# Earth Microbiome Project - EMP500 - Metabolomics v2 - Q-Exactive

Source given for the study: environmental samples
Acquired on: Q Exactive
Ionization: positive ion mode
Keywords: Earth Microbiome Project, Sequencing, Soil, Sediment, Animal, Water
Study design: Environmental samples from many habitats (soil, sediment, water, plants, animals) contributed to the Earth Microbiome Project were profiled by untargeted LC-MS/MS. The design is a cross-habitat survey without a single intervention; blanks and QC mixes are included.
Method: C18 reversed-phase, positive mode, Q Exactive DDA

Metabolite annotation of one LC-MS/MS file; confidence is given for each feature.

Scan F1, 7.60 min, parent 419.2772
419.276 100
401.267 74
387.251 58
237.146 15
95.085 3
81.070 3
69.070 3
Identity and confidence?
Ion C23H40NaO5+, likely [M+Na]+ of C23H40O5; structure open.
Fragment ions: 69.070 = C5H9+; 81.070 = C6H9+; 237.146 = C12H22NaO3+ loss of C11H18O2; 387.251 = C22H36NaO4+ loss of CH4O; 401.267 = C23H38NaO4+ loss of H2O; 419.276 = precursor
Candidates for C23H40O5 [M+Na]+, with the chance of each: 0.06 CCCCC(O)C(C)(C)C=CC1C(O)CC(=O)C1CCCCCCC(=O)OC; 0.03 CCC=C(C)CC(C)C(=O)C(C)C1(O)OC(C(C)C(=O)CC)C(C)C(O)C1C; 0.03 CCCCC(C)(O)CC=CC1CCC(=O)C1CCCCCCC(=O)C(O)OC; 0.88 none of these

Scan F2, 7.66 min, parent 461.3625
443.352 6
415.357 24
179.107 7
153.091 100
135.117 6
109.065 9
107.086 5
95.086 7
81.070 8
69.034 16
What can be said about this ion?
Composition C29H49O4+; not identified further.
Fragment ions: 69.034 = C4H5O+; 81.070 = C6H9+; 95.086 = C7H11+; 107.086 = C8H11+; 109.065 = C7H9O+; 153.091 = C9H13O2+; 179.107 = C11H15O2+; 415.357 = C28H47O2+ loss of CH2O2; 443.352 = C29H47O3+ loss of H2O

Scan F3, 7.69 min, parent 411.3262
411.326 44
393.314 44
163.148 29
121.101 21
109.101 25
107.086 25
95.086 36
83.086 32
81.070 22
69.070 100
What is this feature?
Composition C28H43O2+; not identified further. Likely class: Steroids and steroid derivatives.
Fragment ions: 69.070 = C5H9+; 81.070 = C6H9+; 83.086 = C6H11+; 95.086 = C7H11+; 107.086 = C8H11+; 109.101 = C8H13+; 163.148 = C12H19+; 393.314 = C28H41O+ loss of H2O; 411.326 = precursor
